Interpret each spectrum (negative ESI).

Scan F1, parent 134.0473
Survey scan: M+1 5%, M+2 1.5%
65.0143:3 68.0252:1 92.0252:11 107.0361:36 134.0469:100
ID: [M-H]- of Adenine (C5H5N5); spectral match. Nc1ncnc2[nH]cnc12. tR 721 s. Collision energy 35.
Fragment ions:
- 65.0143 C3HN2-
- 92.0252 C4H2N3-
- 107.0361 C4H3N4-
- 134.0469 C5H4N5- precursor

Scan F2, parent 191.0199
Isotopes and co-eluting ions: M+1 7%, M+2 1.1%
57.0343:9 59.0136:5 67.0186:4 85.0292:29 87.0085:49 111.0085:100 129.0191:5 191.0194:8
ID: Putatively Citric acid (C6H8O7, [M-H]-): O=C(O)CC(O)(CC(=O)O)C(=O)O. tR 722 s. Collision energy 35.
Fragment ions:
- 57.0343 C3H5O-
- 59.0136 C2H3O2- acetate or sugar cross-ring ion
- 67.0186 C4H3O-
- 85.0292 C4H5O2-
- 87.0085 C3H3O3-
- 111.0085 C5H3O3-
- 129.0191 C5H5O4-
- 191.0194 C6H7O7- precursor

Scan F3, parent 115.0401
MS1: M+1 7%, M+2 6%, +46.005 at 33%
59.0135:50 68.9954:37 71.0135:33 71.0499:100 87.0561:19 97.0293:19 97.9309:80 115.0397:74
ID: Composition C5H7O3-; not identified further. tR 724 s. Collision energy 35.
Fragment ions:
- 59.0135 C2H3O2-
- 71.0135 C3H3O2-
- 71.0499 C4H7O-
- 97.0293 C5H5O2-
- 115.0397 C5H7O3- precursor

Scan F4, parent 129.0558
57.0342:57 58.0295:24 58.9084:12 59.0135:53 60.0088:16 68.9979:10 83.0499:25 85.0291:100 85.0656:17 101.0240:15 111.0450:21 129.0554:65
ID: Composition C6H9O3-; not identified further. tR 725 s. Collision energy 35.
Fragment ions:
- 57.0342 C3H5O-
- 59.0135 C2H3O2-
- 68.9979 C3HO2-
- 83.0499 C5H7O-
- 85.0291 C4H5O2-
- 85.0656 C5H9O-
- 101.0240 C4H5O3-
- 111.0450 C6H7O2-
- 129.0554 C6H9O3- precursor

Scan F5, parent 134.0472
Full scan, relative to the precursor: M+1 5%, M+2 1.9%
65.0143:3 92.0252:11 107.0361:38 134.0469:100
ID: Neutral formula C5H5N5 ([M-H]-); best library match Adenine, SMILES Nc1ncnc2[nH]cnc12. tR 726 s. Collision energy 35.
Fragment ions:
- 65.0143 C3HN2-
- 92.0252 C4H2N3-
- 107.0361 C4H3N4-
- 134.0469 C5H4N5- precursor

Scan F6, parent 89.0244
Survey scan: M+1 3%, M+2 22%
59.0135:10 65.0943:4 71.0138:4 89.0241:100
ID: Likely formula C3H6O3 ([M-H]-, ion C3H5O3-). tR 726 s. Collision energy 35.
Ranked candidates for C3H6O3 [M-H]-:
- 28% cyclopropane-1,1,2-triol, OC1CC1(O)O
- 11% 3-(hydroxymethyl)oxiran-2-ol, OCC1OC1O
- 10% Dihydroxyacetone, O=C(CO)CO
- 51% none of these
Fragment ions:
- 59.0135 C2H3O2-
- 71.0138 C3H3O2-
- 89.0241 C3H5O3- precursor

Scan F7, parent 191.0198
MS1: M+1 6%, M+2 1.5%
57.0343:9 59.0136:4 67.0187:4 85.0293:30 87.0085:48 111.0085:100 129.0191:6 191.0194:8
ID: C6H8O7, seen as [M-H]-. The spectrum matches Citric acid, O=C(O)CC(O)(CC(=O)O)C(=O)O (MSI level 2). tR 727 s. Collision energy 35.
Fragment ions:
- 57.0343 C3H5O-
- 59.0136 C2H3O2- acetate or sugar cross-ring ion
- 67.0187 C4H3O-
- 85.0293 C4H5O2-
- 87.0085 C3H3O3-
- 111.0085 C5H3O3-
- 129.0191 C5H5O4-
- 191.0194 C6H7O7- precursor

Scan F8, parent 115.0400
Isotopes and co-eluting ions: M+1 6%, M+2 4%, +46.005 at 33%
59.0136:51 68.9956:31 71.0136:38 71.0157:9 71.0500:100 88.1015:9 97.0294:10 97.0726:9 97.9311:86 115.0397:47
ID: Composition C5H7O3-; not identified further. tR 729 s. Collision energy 35.
Fragment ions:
- 59.0136 C2H3O2-
- 71.0136 C3H3O2-
- 71.0500 C4H7O-
- 97.0294 C5H5O2-
- 115.0397 C5H7O3- precursor

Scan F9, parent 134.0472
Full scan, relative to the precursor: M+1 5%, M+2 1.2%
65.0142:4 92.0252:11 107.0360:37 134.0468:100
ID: [M-H]- of C5H5N5: Adenine, Nc1nc[nH]c2ncnc1-2. tR 730 s. Collision energy 35.
Ranked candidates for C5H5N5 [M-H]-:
- 95% Adenine, Nc1nc[nH]c2ncnc1-2
- 5% none of these
Fragment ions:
- 65.0142 C3HN2-
- 92.0252 C4H2N3-
- 107.0360 C4H3N4-
- 134.0468 C5H4N5- precursor

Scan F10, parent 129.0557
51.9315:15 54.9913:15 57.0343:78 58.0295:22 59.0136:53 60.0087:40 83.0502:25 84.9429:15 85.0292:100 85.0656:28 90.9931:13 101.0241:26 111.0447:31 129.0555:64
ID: Composition C6H9O3-; not identified further. tR 731 s. Collision energy 35.
Fragment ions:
- 57.0343 C3H5O-
- 59.0136 C2H3O2-
- 83.0502 C5H7O-
- 85.0292 C4H5O2-
- 85.0656 C5H9O-
- 101.0241 C4H5O3-
- 111.0447 C6H7O2-
- 129.0555 C6H9O3- precursor

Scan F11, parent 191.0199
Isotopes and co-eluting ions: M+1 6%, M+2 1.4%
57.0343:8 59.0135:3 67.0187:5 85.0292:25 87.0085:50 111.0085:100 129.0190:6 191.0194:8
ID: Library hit: Citric acid; C6H8O7; [M-H]-; O=C(O)CC(O)(CC(=O)O)C(=O)O. A positional isomer or stereoisomer could give the same spectrum. tR 731 s. Collision energy 35.
Fragment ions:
- 57.0343 C3H5O-
- 59.0135 C2H3O2- acetate or sugar cross-ring ion
- 67.0187 C4H3O-
- 85.0292 C4H5O2-
- 87.0085 C3H3O3-
- 111.0085 C5H3O3-
- 129.0190 C5H5O4-
- 191.0194 C6H7O7- precursor

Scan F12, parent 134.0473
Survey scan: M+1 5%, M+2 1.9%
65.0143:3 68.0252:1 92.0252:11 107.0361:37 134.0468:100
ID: Neutral formula C5H5N5 ([M-H]-); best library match Adenine, SMILES Nc1ncnc2[nH]cnc12. tR 734 s. Collision energy 35.
Fragment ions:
- 65.0143 C3HN2-
- 92.0252 C4H2N3-
- 107.0361 C4H3N4-
- 134.0468 C5H4N5- precursor

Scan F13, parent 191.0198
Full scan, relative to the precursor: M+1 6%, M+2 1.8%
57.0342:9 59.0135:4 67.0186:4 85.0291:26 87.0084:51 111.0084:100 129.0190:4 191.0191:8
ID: Level 2: Citric acid | C6H8O7 | [M-H]- | O=C(O)CC(O)(CC(=O)O)C(=O)O. tR 735 s. Collision energy 35.
Fragment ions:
- 57.0342 C3H5O-
- 59.0135 C2H3O2- acetate or sugar cross-ring ion
- 67.0186 C4H3O-
- 85.0291 C4H5O2-
- 87.0084 C3H3O3-
- 111.0084 C5H3O3-
- 129.0190 C5H5O4-
- 191.0191 C6H7O7- precursor

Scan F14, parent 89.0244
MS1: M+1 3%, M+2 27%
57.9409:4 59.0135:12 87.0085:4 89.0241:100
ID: Likely formula C3H6O3 ([M-H]-, ion C3H5O3-). tR 736 s. Collision energy 35.
Ranked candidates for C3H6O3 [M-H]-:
- 30% Methoxyacetic acid, COCC(=O)O
- 11% 3-hydroxypropionic acid, O=C(O)CCO
- 10% Dihydroxyacetone, O=C(CO)CO
- 49% none of these
Fragment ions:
- 59.0135 C2H3O2-
- 89.0241 C3H5O3- precursor

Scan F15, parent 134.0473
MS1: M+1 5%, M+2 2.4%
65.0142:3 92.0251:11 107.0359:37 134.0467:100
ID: [M-H]- of Adenine (C5H5N5); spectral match. Nc1ncnc2[nH]cnc12. tR 739 s. Collision energy 35.
Fragment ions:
- 65.0142 C3HN2-
- 92.0251 C4H2N3-
- 107.0359 C4H3N4-
- 134.0467 C5H4N5- precursor

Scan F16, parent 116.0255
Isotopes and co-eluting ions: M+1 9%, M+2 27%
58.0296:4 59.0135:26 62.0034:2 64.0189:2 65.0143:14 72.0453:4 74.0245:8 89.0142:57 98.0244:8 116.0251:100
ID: Likely formula C6H3N3 ([M-H]-, ion C6H2N3-). tR 739 s. Collision energy 35.
Ranked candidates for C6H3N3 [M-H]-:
- 18% prop-2-ene-1,1,3-tricarbonitrile, N#CC=CC(C#N)C#N
- 11% 1H-pyrrole-3,4-dicarbonitrile, N#Cc1c[nH]cc1C#N
- 3% 1H-pyrrole-2,4-dicarbonitrile, N#Cc1c[nH]c(C#N)c1
- 68% none of these

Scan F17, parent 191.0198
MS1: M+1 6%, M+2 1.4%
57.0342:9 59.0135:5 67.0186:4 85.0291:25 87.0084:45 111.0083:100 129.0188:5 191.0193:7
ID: Putatively Citric acid (C6H8O7, [M-H]-): O=C(O)CC(O)(CC(=O)O)C(=O)O Stereochemistry is not determined. tR 740 s. Collision energy 35.
Fragment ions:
- 57.0342 C3H5O-
- 59.0135 C2H3O2- acetate or sugar cross-ring ion
- 67.0186 C4H3O-
- 85.0291 C4H5O2-
- 87.0084 C3H3O3-
- 111.0083 C5H3O3-
- 129.0188 C5H5O4-
- 191.0193 C6H7O7- precursor

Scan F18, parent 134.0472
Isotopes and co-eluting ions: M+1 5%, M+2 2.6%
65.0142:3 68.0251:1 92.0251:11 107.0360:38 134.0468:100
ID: Putatively Adenine (C5H5N5, [M-H]-): Nc1ncnc2[nH]cnc12. tR 743 s. Collision energy 35.
Fragment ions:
- 65.0142 C3HN2-
- 92.0251 C4H2N3-
- 107.0360 C4H3N4-
- 134.0468 C5H4N5- precursor

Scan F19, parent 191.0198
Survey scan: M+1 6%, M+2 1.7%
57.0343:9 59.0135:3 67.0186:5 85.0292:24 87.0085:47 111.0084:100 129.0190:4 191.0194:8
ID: Level 2: Citric acid | C6H8O7 | [M-H]- | O=C(O)CC(O)(CC(=O)O)C(=O)O. tR 744 s. Collision energy 35.
Fragment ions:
- 57.0343 C3H5O-
- 59.0135 C2H3O2- acetate or sugar cross-ring ion
- 67.0186 C4H3O-
- 85.0292 C4H5O2-
- 87.0085 C3H3O3-
- 111.0084 C5H3O3-
- 129.0190 C5H5O4-
- 191.0194 C6H7O7- precursor

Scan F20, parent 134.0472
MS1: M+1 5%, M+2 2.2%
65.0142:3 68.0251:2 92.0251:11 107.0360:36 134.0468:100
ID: [M-H]- of C5H5N5: Adenine, Nc1nc[nH]c2ncnc1-2. tR 747 s. Collision energy 35.
Ranked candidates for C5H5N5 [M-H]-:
- 95% Adenine, Nc1nc[nH]c2ncnc1-2
- 5% none of these
Fragment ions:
- 65.0142 C3HN2-
- 92.0251 C4H2N3-
- 107.0360 C4H3N4-
- 134.0468 C5H4N5- precursor

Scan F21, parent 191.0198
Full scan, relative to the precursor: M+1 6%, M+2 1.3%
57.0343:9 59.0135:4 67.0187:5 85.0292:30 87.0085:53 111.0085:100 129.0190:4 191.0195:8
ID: Neutral formula C6H8O7 ([M-H]-); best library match Citric acid, SMILES O=C(O)CC(O)(CC(=O)O)C(=O)O. No standard was run, so an isomer is possible. tR 748 s. Collision energy 35.
Fragment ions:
- 57.0343 C3H5O-
- 59.0135 C2H3O2- acetate or sugar cross-ring ion
- 67.0187 C4H3O-
- 85.0292 C4H5O2-
- 87.0085 C3H3O3-
- 111.0085 C5H3O3-
- 129.0190 C5H5O4-
- 191.0195 C6H7O7- precursor

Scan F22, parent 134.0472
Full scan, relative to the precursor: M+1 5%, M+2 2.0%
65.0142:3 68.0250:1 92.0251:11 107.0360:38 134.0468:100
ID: [M-H]- of C5H5N5: Adenine, Nc1nc[nH]c2ncnc1-2. tR 752 s. Collision energy 35.
Ranked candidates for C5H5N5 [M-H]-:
- 95% Adenine, Nc1nc[nH]c2ncnc1-2
- 5% none of these
Fragment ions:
- 65.0142 C3HN2-
- 92.0251 C4H2N3-
- 107.0360 C4H3N4-
- 134.0468 C5H4N5- precursor

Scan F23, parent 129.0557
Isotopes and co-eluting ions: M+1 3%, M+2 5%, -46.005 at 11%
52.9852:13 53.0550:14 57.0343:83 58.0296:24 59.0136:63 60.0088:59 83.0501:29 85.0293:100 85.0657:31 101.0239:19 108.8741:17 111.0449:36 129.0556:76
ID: Composition C6H9O3-; not identified further. tR 752 s. Collision energy 35.
Fragment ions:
- 57.0343 C3H5O-
- 59.0136 C2H3O2-
- 83.0501 C5H7O-
- 85.0293 C4H5O2-
- 85.0657 C5H9O-
- 101.0239 C4H5O3-
- 111.0449 C6H7O2-
- 129.0556 C6H9O3- precursor

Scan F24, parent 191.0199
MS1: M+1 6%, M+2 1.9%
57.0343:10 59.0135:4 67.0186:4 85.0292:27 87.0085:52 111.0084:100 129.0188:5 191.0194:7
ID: C6H8O7, seen as [M-H]-. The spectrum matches Citric acid, O=C(O)CC(O)(CC(=O)O)C(=O)O (MSI level 2). tR 753 s. Collision energy 35.
Fragment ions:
- 57.0343 C3H5O-
- 59.0135 C2H3O2- acetate or sugar cross-ring ion
- 67.0186 C4H3O-
- 85.0292 C4H5O2-
- 87.0085 C3H3O3-
- 111.0084 C5H3O3-
- 129.0188 C5H5O4-
- 191.0194 C6H7O7- precursor

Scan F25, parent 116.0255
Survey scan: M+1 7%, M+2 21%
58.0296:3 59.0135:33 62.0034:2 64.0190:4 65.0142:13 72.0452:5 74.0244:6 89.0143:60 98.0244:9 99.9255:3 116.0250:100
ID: Likely formula C6H3N3 ([M-H]-, ion C6H2N3-). tR 753 s. Collision energy 35.
Ranked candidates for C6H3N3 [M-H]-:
- 18% prop-2-ene-1,1,3-tricarbonitrile, N#CC=CC(C#N)C#N
- 11% 1H-pyrrole-3,4-dicarbonitrile, N#Cc1c[nH]cc1C#N
- 3% 1H-pyrrole-2,4-dicarbonitrile, N#Cc1c[nH]c(C#N)c1
- 68% none of these

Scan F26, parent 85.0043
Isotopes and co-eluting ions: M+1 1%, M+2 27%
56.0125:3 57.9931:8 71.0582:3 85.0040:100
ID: Likely formula C2H2N2O2 ([M-H]-, ion C2HN2O2-). tR 755 s. Collision energy 35.
Ranked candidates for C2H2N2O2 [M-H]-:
- 14% 1-cyano-N-hydroxyformamide, N#CC(=O)NO
- 10% cyanocarbamic acid, N#CNC(=O)O (in silico)
- 5% Furoxan, [O-][n+]1ccno1
- 71% none of these
Fragment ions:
- 57.9931 CNO2-
- 85.0040 C2HN2O2- precursor

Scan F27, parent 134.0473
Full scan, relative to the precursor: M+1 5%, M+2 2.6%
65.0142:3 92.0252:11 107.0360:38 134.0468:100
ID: [M-H]- of C5H5N5: Adenine, Nc1nc[nH]c2ncnc1-2. tR 756 s. Collision energy 35.
Ranked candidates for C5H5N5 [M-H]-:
- 95% Adenine, Nc1nc[nH]c2ncnc1-2
- 5% none of these
Fragment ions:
- 65.0142 C3HN2-
- 92.0252 C4H2N3-
- 107.0360 C4H3N4-
- 134.0468 C5H4N5- precursor

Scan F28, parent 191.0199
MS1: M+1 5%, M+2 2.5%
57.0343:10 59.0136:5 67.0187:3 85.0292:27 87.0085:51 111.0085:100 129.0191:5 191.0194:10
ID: [M-H]-, C6H8O7, O=C(O)CC(O)(CC(=O)O)C(=O)O, Citric acid [level 2] A positional isomer or stereoisomer could give the same spectrum. tR 757 s. Collision energy 35.
Fragment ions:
- 57.0343 C3H5O-
- 59.0136 C2H3O2- acetate or sugar cross-ring ion
- 67.0187 C4H3O-
- 85.0292 C4H5O2-
- 87.0085 C3H3O3-
- 111.0085 C5H3O3-
- 129.0191 C5H5O4-
- 191.0194 C6H7O7- precursor

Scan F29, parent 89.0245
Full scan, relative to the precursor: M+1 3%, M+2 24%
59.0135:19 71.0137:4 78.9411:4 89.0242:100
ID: Likely formula C3H6O3 ([M-H]-, ion C3H5O3-). tR 760 s. Collision energy 35.
Ranked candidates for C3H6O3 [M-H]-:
- 37% Dihydroxyacetone, O=C(CO)CO
- 11% cyclopropane-1,1,2-triol, OC1CC1(O)O
- 10% 3-(hydroxymethyl)oxiran-2-ol, OCC1OC1O
- 8% Methoxyacetic acid, COCC(=O)O
- 34% none of these
Fragment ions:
- 59.0135 C2H3O2-
- 71.0137 C3H3O2-
- 89.0242 C3H5O3- precursor

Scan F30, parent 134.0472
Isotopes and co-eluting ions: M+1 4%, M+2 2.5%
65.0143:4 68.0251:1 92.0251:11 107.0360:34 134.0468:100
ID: Putatively Adenine (C5H5N5, [M-H]-): Nc1ncnc2[nH]cnc12 A positional isomer or stereoisomer could give the same spectrum. tR 760 s. Collision energy 35.
Fragment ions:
- 65.0143 C3HN2-
- 92.0251 C4H2N3-
- 107.0360 C4H3N4-
- 134.0468 C5H4N5- precursor

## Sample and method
Sample origin: Homo sapiens
Acquired on: Thermo Orbitrap Fusion Lumos Tribrid
Preparation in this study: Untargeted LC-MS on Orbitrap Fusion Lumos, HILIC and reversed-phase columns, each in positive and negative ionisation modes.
Material: pre-infusion CD19 CAR-T cells
Clinical group: leukemia
Method: HILIC negative mode
Sample: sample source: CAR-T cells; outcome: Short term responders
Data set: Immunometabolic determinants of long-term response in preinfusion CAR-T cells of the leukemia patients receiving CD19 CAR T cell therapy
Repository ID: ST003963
